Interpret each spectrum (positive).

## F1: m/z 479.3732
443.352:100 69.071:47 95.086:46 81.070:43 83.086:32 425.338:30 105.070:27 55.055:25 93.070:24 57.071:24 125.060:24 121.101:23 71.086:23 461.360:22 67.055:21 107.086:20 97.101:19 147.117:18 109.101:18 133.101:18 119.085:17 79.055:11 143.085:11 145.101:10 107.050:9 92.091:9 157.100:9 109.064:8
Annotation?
Ion C29H51O5+, likely [M+H]+ of C29H50O5; structure open. CE 27.5.
Assigned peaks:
  55.055 C4H7+
  57.071 C4H9+
  67.055 C5H7+
  69.071 C5H9+
  71.086 C5H11+
  79.055 C6H7+
  81.070 C6H9+
  83.086 C6H11+
  93.070 C7H9+
  95.086 C7H11+
  97.101 C7H13+
  105.070 C8H9+
  107.050 C7H7O+
  107.086 C8H11+
  109.064 C7H9O+
  109.101 C8H13+
  119.085 C9H11+
  121.101 C9H13+
  125.060 C7H9O2+
  133.101 C10H13+
  143.085 C11H11+
  145.101 C11H13+
  147.117 C11H15+
  157.100 C12H13+
  443.352 C29H47O3+ loss of 2 H2O

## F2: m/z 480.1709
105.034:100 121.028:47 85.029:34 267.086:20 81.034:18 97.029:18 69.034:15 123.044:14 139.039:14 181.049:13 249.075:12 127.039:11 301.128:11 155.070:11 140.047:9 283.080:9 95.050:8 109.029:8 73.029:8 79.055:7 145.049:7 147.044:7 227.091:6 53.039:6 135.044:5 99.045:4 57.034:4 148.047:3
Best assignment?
Ion C19H30NO13+, likely [M+NH4]+ of C19H26O13; structure open. CE 27.5.
Assigned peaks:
  53.039 C4H5+
  57.034 C3H5O+
  69.034 C4H5O+
  73.029 C3H5O2+
  79.055 C6H7+
  81.034 C5H5O+
  85.029 C4H5O2+
  95.050 C6H7O+
  97.029 C5H5O2+
  99.045 C5H7O2+
  105.034 C7H5O+
  109.029 C6H5O2+
  121.028 C7H5O2+
  123.044 C7H7O2+
  127.039 C6H7O3+
  135.044 C8H7O2+
  139.039 C7H7O3+
  145.049 C6H9O4+
  147.044 C9H7O2+
  155.070 C8H11O3+
  181.049 C9H9O4+
  227.091 C11H15O5+
  283.080 C13H15O7+
  301.128 C14H21O7+
Candidates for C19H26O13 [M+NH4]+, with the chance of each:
  O=C(OOCC1OC(OC2(CO)OC(CO)C(O)C2O)C(O)C(O)C1O)c1ccccc1 (42%)
  O=C(OOCC1OC(OC2C(CO)OC(O)C(O)C2O)C(O)C(O)C1O)c1ccccc1 (16%)
  O=C(OC1(CO)OC(OC2C(CO)OC(O)C(O)C2O)C(O)C(O)C1O)c1ccccc1 (5%)
  O=C(OOC1C(O)C(CO)OC1(CO)OC1OC(CO)C(O)C(O)C1O)c1ccccc1 (4%)
  none of these (33%)

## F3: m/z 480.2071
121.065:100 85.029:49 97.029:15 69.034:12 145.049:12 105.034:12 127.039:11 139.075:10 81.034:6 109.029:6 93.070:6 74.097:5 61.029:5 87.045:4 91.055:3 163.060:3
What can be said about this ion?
Composition C20H34NO12+; not identified further. CE 27.5.
Assigned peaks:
  61.029 C2H5O2+
  69.034 C4H5O+
  81.034 C5H5O+
  85.029 C4H5O2+
  87.045 C4H7O2+
  93.070 C7H9+
  97.029 C5H5O2+
  105.034 C7H5O+
  109.029 C6H5O2+
  121.065 C8H9O+
  127.039 C6H7O3+
  139.075 C8H11O2+
  145.049 C6H9O4+

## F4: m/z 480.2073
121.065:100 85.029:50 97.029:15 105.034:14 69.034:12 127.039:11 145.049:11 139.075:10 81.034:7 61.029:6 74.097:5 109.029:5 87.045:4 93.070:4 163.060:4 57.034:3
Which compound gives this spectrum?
Composition C20H34NO12+; not identified further. CE 27.5.
Assigned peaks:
  61.029 C2H5O2+
  69.034 C4H5O+
  81.034 C5H5O+
  85.029 C4H5O2+
  87.045 C4H7O2+
  93.070 C7H9+
  97.029 C5H5O2+
  105.034 C7H5O+
  109.029 C6H5O2+
  121.065 C8H9O+
  127.039 C6H7O3+
  139.075 C8H11O2+
  145.049 C6H9O4+

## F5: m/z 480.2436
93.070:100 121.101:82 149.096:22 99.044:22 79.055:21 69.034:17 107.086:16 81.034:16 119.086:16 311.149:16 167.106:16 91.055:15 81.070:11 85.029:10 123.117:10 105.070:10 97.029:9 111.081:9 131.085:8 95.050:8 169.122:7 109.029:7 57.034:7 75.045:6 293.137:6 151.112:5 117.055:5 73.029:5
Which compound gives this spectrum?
Ion C21H38NO11+, likely [M+NH4]+ of C21H34O11; structure open. CE 27.5.
Assigned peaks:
  57.034 C3H5O+
  69.034 C4H5O+
  73.029 C3H5O2+
  75.045 C3H7O2+
  79.055 C6H7+
  81.034 C5H5O+
  81.070 C6H9+
  85.029 C4H5O2+
  91.055 C7H7+
  93.070 C7H9+
  95.050 C6H7O+
  97.029 C5H5O2+
  99.044 C5H7O2+
  105.070 C8H9+
  107.086 C8H11+
  109.029 C6H5O2+
  111.081 C7H11O+
  117.055 C5H9O3+
  119.086 C9H11+
  121.101 C9H13+
  123.117 C9H15+
  131.085 C10H11+
  149.096 C10H13O+
  151.112 C10H15O+
  167.106 C10H15O2+
  169.122 C10H17O2+

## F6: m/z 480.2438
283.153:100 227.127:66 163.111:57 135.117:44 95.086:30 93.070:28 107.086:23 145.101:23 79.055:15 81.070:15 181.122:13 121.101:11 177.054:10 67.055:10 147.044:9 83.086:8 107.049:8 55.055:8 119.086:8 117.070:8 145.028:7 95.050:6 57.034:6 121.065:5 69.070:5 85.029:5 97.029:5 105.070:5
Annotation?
Ion C21H38NO11+, likely [M+NH4]+ of C21H34O11; structure open. CE 27.5.
Assigned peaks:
  55.055 C4H7+
  57.034 C3H5O+
  67.055 C5H7+
  69.070 C5H9+
  79.055 C6H7+
  81.070 C6H9+
  83.086 C6H11+
  85.029 C4H5O2+
  93.070 C7H9+
  95.050 C6H7O+
  95.086 C7H11+
  97.029 C5H5O2+
  105.070 C8H9+
  107.049 C7H7O+
  107.086 C8H11+
  117.070 C9H9+
  119.086 C9H11+
  121.065 C8H9O+
  121.101 C9H13+
  135.117 C10H15+
  145.028 C9H5O2+
  145.101 C11H13+
  147.044 C9H7O2+
  163.111 C11H15O+
  177.054 C10H9O3+
  181.122 C11H17O2+
  227.127 C12H19O4+
  283.153 C15H23O5+

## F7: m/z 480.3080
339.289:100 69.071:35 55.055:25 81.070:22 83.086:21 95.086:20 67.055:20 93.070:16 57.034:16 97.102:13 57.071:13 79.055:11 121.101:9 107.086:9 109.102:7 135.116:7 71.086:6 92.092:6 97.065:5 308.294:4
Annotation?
LPE 18:1, C23H46NO7P, [M+H]+; lysophosphatidylethanolamine by its class-specific fragments. CE 27.5.
Assigned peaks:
  55.055 C4H7+
  57.034 C3H5O+
  57.071 C4H9+
  67.055 C5H7+
  69.071 C5H9+
  71.086 C5H11+
  79.055 C6H7+
  81.070 C6H9+
  83.086 C6H11+
  93.070 C7H9+
  95.086 C7H11+
  97.065 C6H9O+
  97.102 C7H13+
  107.086 C8H11+
  109.102 C8H13+
  121.101 C9H13+
  135.116 C10H15+
  339.289 C21H39O3+

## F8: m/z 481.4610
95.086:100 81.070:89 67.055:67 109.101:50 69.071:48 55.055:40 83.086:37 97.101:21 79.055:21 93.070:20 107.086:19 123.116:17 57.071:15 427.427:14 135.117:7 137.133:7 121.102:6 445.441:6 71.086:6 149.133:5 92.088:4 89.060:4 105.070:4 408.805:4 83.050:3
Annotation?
Composition C31H61O3+; not identified further. CE 27.5.
Assigned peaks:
  55.055 C4H7+
  57.071 C4H9+
  67.055 C5H7+
  69.071 C5H9+
  71.086 C5H11+
  79.055 C6H7+
  81.070 C6H9+
  83.086 C6H11+
  93.070 C7H9+
  95.086 C7H11+
  97.101 C7H13+
  107.086 C8H11+
  109.101 C8H13+
  121.102 C9H13+
  123.116 C9H15+
  135.117 C10H15+
  137.133 C10H17+
  149.133 C11H17+
  445.441 C31H57O+ loss of 2 H2O
Candidates, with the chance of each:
  19,27-dimethyl-28-oxononacosanoic acid, CC(=O)C(C)CCCCCCCC(C)CCCCCCCCCCCCCCCCCC(=O)O as [M+H]+ (6%)
  cyclohentriacontane-1,1,2,2-tetrol, OC1(O)CCCCCCCCCCCCCCCCCCCCCCCCCCCCCC1(O)O as [M+H-H2O]+ (4%)
  none of these (90%)

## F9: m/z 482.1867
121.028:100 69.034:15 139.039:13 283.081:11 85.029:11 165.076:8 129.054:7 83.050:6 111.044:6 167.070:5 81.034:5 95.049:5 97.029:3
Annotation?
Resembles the [M+NH4]+ spectrum of Fructofuranosyl 6-O-(4-hydroxybenzoyl)-alpha-D-glucopyranoside (O=C(OCC1OC(OC2(CO)OC(CO)C(O)C2O)C(O)C(O)C1O)c1ccc(O)cc1, m/z 480.1712); the precursor differs by +H2. That gives C19H28O13 ([M+NH4]+). The scaffold is a hypothesis. CE 27.5.
Assigned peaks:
  69.034 C4H5O+
  81.034 C5H5O+
  83.050 C5H7O+
  85.029 C4H5O2+
  95.049 C6H7O+
  97.029 C5H5O2+
  111.044 C6H7O2+
  121.028 C7H5O2+
  129.054 C6H9O3+
  139.039 C7H7O3+

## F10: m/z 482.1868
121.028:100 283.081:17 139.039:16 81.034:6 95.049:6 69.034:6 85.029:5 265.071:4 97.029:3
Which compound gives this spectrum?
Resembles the [M+NH4]+ spectrum of Fructofuranosyl 6-O-(4-hydroxybenzoyl)-alpha-D-glucopyranoside (O=C(OCC1OC(OC2(CO)OC(CO)C(O)C2O)C(O)C(O)C1O)c1ccc(O)cc1, m/z 480.1712); the precursor differs by +H2. Formula C19H28O13, [M+NH4]+. Treat the relationship as a lead only. CE 27.5.
Assigned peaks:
  69.034 C4H5O+
  81.034 C5H5O+
  85.029 C4H5O2+
  95.049 C6H7O+
  97.029 C5H5O2+
  121.028 C7H5O2+
  139.039 C7H7O3+
  265.071 C13H13O6+

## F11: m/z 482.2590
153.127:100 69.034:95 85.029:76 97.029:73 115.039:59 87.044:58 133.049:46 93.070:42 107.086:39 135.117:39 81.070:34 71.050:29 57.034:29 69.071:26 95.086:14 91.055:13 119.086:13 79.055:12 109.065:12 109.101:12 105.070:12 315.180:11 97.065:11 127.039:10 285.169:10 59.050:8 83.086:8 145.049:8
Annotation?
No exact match. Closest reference: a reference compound, CC(O)C=CC1C(C)CC(OC2OC(COC3OCC(O)(CO)C3O)C(O)C(O)C2O)CC1(C)C ([M+NH4]+ 524.3065), shifted by -42.0470 (-C3H6). So [M+NH4]+ of C21H36O11. The link is tentative. CE 27.5.
Assigned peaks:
  57.034 C3H5O+
  59.050 C3H7O+
  69.034 C4H5O+
  69.071 C5H9+
  79.055 C6H7+
  81.070 C6H9+
  83.086 C6H11+
  85.029 C4H5O2+
  87.044 C4H7O2+
  93.070 C7H9+
  95.086 C7H11+
  97.029 C5H5O2+
  107.086 C8H11+
  109.101 C8H13+
  115.039 C5H7O3+
  127.039 C6H7O3+
  133.049 C5H9O4+
  135.117 C10H15+
  145.049 C6H9O4+
  153.127 C10H17O+
  285.169 C15H25O5+
  315.180 C16H27O6+

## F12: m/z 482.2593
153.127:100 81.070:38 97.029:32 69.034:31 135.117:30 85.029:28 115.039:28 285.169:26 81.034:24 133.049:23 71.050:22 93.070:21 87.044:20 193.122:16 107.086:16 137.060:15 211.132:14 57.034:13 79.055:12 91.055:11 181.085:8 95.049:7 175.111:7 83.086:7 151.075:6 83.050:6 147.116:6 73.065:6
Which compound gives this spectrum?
Ion C21H40NO11+, likely [M+NH4]+ of C21H36O11; structure open. CE 27.5.
Assigned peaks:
  57.034 C3H5O+
  69.034 C4H5O+
  71.050 C4H7O+
  73.065 C4H9O+
  79.055 C6H7+
  81.034 C5H5O+
  81.070 C6H9+
  83.050 C5H7O+
  83.086 C6H11+
  85.029 C4H5O2+
  87.044 C4H7O2+
  91.055 C7H7+
  93.070 C7H9+
  95.049 C6H7O+
  97.029 C5H5O2+
  107.086 C8H11+
  115.039 C5H7O3+
  133.049 C5H9O4+
  135.117 C10H15+
  137.060 C8H9O2+
  147.116 C11H15+
  151.075 C9H11O2+
  153.127 C10H17O+
  175.111 C12H15O+
  181.085 C10H13O3+
  193.122 C12H17O2+
  211.132 C12H19O3+
Candidates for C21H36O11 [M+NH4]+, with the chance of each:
  C=CC1(C)CCC(C(C)(C)OC2OC(COC3OCC(O)(CO)C3O)C(O)C(O)C2O)O1 (13%)
  CC1(C)C2CCC(O)(COC3OC(COC4OCC(O)(CO)C4O)C(O)C(O)C3O)C1C2 (4%)
  CC1(C)OC2(C)CCC1CC2OC1OC(COC2OCC(O)(CO)C2O)C(O)C(O)C1O (4%)
  Linalool oxide D 3-[apiosyl-(1->6)-glucoside], C=CC1(C)CCC(OC2OC(COC3OCC(O)(CO)C3O)C(O)C(O)C2O)C(C)(C)O1 (4%)
  none of these (75%)

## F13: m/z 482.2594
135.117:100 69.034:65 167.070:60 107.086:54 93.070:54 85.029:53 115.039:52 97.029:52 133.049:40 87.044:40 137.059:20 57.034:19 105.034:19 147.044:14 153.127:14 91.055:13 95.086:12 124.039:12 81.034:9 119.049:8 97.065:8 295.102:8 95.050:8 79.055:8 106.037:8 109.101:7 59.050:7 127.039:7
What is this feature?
Ion C21H40NO11+, likely [M+NH4]+ of C21H36O11; structure open. Class: Prenol lipids. CE 27.5.
Assigned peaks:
  57.034 C3H5O+
  59.050 C3H7O+
  69.034 C4H5O+
  79.055 C6H7+
  81.034 C5H5O+
  85.029 C4H5O2+
  87.044 C4H7O2+
  91.055 C7H7+
  93.070 C7H9+
  95.050 C6H7O+
  95.086 C7H11+
  97.029 C5H5O2+
  97.065 C6H9O+
  105.034 C7H5O+
  107.086 C8H11+
  109.101 C8H13+
  115.039 C5H7O3+
  119.049 C8H7O+
  127.039 C6H7O3+
  133.049 C5H9O4+
  135.117 C10H15+
  137.059 C8H9O2+
  147.044 C9H7O2+
  153.127 C10H17O+
  167.070 C9H11O3+
  295.102 C11H19O9+

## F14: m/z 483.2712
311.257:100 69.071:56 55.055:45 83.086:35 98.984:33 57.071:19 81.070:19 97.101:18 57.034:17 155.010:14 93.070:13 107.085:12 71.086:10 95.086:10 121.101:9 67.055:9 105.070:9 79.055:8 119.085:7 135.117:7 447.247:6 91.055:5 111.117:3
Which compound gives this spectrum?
Ion C22H44O9P+, likely [M+H]+ of C22H43O9P; structure open. Class: Glycerophospholipids. CE 27.5.
Assigned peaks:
  55.055 C4H7+
  57.034 C3H5O+
  57.071 C4H9+
  67.055 C5H7+
  69.071 C5H9+
  71.086 C5H11+
  79.055 C6H7+
  81.070 C6H9+
  83.086 C6H11+
  91.055 C7H7+
  93.070 C7H9+
  95.086 C7H11+
  97.101 C7H13+
  98.984 H4O4P+
  105.070 C8H9+
  107.085 C8H11+
  119.085 C9H11+
  121.101 C9H13+
  135.117 C10H15+
  155.010 C3H8O5P+
  311.257 C19H35O3+

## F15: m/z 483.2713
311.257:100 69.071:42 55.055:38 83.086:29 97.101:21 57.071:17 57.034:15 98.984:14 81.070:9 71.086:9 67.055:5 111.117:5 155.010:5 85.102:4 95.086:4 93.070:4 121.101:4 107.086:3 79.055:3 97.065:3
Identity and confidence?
Ion C22H44O9P+, likely [M+H]+ of C22H43O9P; structure open. Class: Glycerophospholipids. CE 27.5.
Assigned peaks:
  55.055 C4H7+
  57.034 C3H5O+
  57.071 C4H9+
  67.055 C5H7+
  69.071 C5H9+
  71.086 C5H11+
  81.070 C6H9+
  83.086 C6H11+
  85.102 C6H13+
  95.086 C7H11+
  97.101 C7H13+
  98.984 H4O4P+
  111.117 C8H15+
  155.010 C3H8O5P+
  311.257 C19H35O3+

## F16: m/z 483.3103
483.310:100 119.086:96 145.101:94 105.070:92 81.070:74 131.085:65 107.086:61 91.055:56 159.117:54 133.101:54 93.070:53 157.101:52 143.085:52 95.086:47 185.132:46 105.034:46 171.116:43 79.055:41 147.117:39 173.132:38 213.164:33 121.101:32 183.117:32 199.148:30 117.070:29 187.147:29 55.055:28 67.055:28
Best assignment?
Composition C30H43O5+; not identified further. CE 27.5.
Assigned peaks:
  55.055 C4H7+
  67.055 C5H7+
  79.055 C6H7+
  81.070 C6H9+
  91.055 C7H7+
  93.070 C7H9+
  95.086 C7H11+
  105.034 C7H5O+
  105.070 C8H9+
  107.086 C8H11+
  117.070 C9H9+
  119.086 C9H11+
  121.101 C9H13+
  131.085 C10H11+
  133.101 C10H13+
  143.085 C11H11+
  145.101 C11H13+
  147.117 C11H15+
  157.101 C12H13+
  159.117 C12H15+
  171.116 C13H15+
  173.132 C13H17+
  183.117 C14H15+
  185.132 C14H17+
  187.147 C14H19+
  199.148 C15H19+
  213.164 C16H21+
  483.310 C30H43O5+ precursor

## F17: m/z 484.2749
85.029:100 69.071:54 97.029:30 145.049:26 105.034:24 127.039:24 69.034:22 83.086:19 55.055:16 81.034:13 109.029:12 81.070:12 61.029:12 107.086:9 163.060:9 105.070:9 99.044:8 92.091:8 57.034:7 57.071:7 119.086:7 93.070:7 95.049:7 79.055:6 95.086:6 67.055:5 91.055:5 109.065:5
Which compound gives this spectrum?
Ion C21H42NO11+, likely [M+NH4]+ of C21H38O11; structure open. Class: Fatty Acyls. CE 27.5.
Assigned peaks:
  55.055 C4H7+
  57.034 C3H5O+
  57.071 C4H9+
  61.029 C2H5O2+
  67.055 C5H7+
  69.034 C4H5O+
  69.071 C5H9+
  79.055 C6H7+
  81.034 C5H5O+
  81.070 C6H9+
  83.086 C6H11+
  85.029 C4H5O2+
  91.055 C7H7+
  93.070 C7H9+
  95.049 C6H7O+
  95.086 C7H11+
  97.029 C5H5O2+
  99.044 C5H7O2+
  105.034 C7H5O+
  105.070 C8H9+
  107.086 C8H11+
  109.029 C6H5O2+
  109.065 C7H9O+
  119.086 C9H11+
  127.039 C6H7O3+
  145.049 C6H9O4+
  163.060 C6H11O5+

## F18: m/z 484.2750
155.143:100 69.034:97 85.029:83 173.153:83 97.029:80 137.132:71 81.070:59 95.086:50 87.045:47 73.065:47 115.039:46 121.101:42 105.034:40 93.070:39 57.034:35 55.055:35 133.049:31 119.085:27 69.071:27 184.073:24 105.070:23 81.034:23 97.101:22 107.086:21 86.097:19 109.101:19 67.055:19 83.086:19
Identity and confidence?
Ion C21H42NO11+, likely [M+NH4]+ of C21H38O11; structure open. CE 27.5.
Assigned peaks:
  55.055 C4H7+
  57.034 C3H5O+
  67.055 C5H7+
  69.034 C4H5O+
  69.071 C5H9+
  73.065 C4H9O+
  81.034 C5H5O+
  81.070 C6H9+
  83.086 C6H11+
  85.029 C4H5O2+
  87.045 C4H7O2+
  93.070 C7H9+
  95.086 C7H11+
  97.029 C5H5O2+
  97.101 C7H13+
  105.034 C7H5O+
  105.070 C8H9+
  107.086 C8H11+
  109.101 C8H13+
  115.039 C5H7O3+
  119.085 C9H11+
  121.101 C9H13+
  133.049 C5H9O4+
  137.132 C10H17+
  155.143 C10H19O+
  173.153 C10H21O2+
  184.073 C9H12O4+•

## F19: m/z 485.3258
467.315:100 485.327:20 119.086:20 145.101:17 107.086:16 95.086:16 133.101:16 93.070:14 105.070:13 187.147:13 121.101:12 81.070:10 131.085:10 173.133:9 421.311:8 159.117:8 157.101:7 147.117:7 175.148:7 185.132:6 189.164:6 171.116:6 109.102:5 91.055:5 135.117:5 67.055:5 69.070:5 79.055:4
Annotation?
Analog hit: Asiatic Acid | CC1CCC2(C(=O)O)CCC3(C)C(=CCC4C5(C)CC(O)C(O)C(C)(CO)C5CCC43C)C2C1C | [M+H-H2O]+ | delta +13.9793 | +O -H2. That gives C30H45O5+. Most simply CH2 oxidized to a carbonyl, position undetermined. The formula is firmer than the structure. CE 27.5.
Assigned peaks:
  67.055 C5H7+
  69.070 C5H9+
  79.055 C6H7+
  81.070 C6H9+
  91.055 C7H7+
  93.070 C7H9+
  95.086 C7H11+
  105.070 C8H9+
  107.086 C8H11+
  109.102 C8H13+
  119.086 C9H11+
  121.101 C9H13+
  131.085 C10H11+
  133.101 C10H13+
  135.117 C10H15+
  145.101 C11H13+
  147.117 C11H15+
  157.101 C12H13+
  159.117 C12H15+
  171.116 C13H15+
  173.133 C13H17+
  175.148 C13H19+
  187.147 C14H19+
  189.164 C14H21+
  421.311 C29H41O2+ loss of CH2O2 + H2O
  467.315 C30H43O4+ loss of H2O
  485.327 C30H45O5+ precursor

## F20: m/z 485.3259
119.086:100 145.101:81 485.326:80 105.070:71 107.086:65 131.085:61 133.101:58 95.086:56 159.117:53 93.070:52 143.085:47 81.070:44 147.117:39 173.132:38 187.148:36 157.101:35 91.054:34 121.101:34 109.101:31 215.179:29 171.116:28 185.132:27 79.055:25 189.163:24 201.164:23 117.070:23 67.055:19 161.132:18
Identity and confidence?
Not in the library, but it fragments like cholic acid (CC(CCC(=O)O)C1CCC2C3C(O)CC4CC(O)CCC4(C)C3CC(O)C12C) offset by +76.0313 = +C6H4. Formula C30H44O5, [M+H]+. The link is tentative. CE 27.5.
Assigned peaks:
  67.055 C5H7+
  79.055 C6H7+
  81.070 C6H9+
  91.054 C7H7+
  93.070 C7H9+
  95.086 C7H11+
  105.070 C8H9+
  107.086 C8H11+
  109.101 C8H13+
  117.070 C9H9+
  119.086 C9H11+
  121.101 C9H13+
  131.085 C10H11+
  133.101 C10H13+
  143.085 C11H11+
  145.101 C11H13+
  147.117 C11H15+
  157.101 C12H13+
  159.117 C12H15+
  161.132 C12H17+
  171.116 C13H15+
  173.132 C13H17+
  185.132 C14H17+
  187.148 C14H19+
  485.326 C30H45O5+ precursor

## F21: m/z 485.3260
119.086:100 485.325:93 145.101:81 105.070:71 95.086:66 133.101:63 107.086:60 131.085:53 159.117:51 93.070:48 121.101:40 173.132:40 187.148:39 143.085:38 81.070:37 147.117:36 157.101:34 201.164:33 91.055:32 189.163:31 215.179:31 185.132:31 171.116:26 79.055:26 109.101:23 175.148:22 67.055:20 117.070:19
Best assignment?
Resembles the [M+H-H2O]+ spectrum of Asiatic Acid (CC1CCC2(C(=O)O)CCC3(C)C(=CCC4C5(C)CC(O)C(O)C(C)(CO)C5CCC43C)C2C1C, m/z 471.3469); the precursor differs by +O -H2. Ion formula C30H45O5+. Reads as CH2 oxidized to a carbonyl. The link is tentative. CE 27.5.
Assigned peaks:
  67.055 C5H7+
  79.055 C6H7+
  81.070 C6H9+
  91.055 C7H7+
  93.070 C7H9+
  95.086 C7H11+
  105.070 C8H9+
  107.086 C8H11+
  109.101 C8H13+
  117.070 C9H9+
  119.086 C9H11+
  121.101 C9H13+
  131.085 C10H11+
  133.101 C10H13+
  143.085 C11H11+
  145.101 C11H13+
  147.117 C11H15+
  157.101 C12H13+
  159.117 C12H15+
  171.116 C13H15+
  173.132 C13H17+
  175.148 C13H19+
  187.148 C14H19+
  189.163 C14H21+
  201.164 C15H21+
  215.179 C16H23+
  485.325 C30H45O5+ precursor

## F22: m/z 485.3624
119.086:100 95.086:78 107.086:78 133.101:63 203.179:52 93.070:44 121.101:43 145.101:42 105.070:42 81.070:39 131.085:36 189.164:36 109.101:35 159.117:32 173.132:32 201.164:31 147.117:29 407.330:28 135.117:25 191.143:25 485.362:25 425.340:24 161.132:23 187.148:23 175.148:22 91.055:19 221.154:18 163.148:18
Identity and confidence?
Composition C31H49O4+; not identified further. Class: Prenol lipids. CE 27.5.
Assigned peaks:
  81.070 C6H9+
  91.055 C7H7+
  93.070 C7H9+
  95.086 C7H11+
  105.070 C8H9+
  107.086 C8H11+
  109.101 C8H13+
  119.086 C9H11+
  121.101 C9H13+
  131.085 C10H11+
  133.101 C10H13+
  135.117 C10H15+
  145.101 C11H13+
  147.117 C11H15+
  159.117 C12H15+
  161.132 C12H17+
  163.148 C12H19+
  173.132 C13H17+
  175.148 C13H19+
  187.148 C14H19+
  189.164 C14H21+
  191.143 C13H19O+
  201.164 C15H21+
  203.179 C15H23+
  221.154 C14H21O2+
  407.330 C29H43O+ loss of C2H6O3
  485.362 C31H49O4+ precursor

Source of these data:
Species named by the depositors: Prunus persica
Mass spectrometer: Q Exactive
Title: Reference metabolome of Prunus persica, several tissues, redundant spectra removed
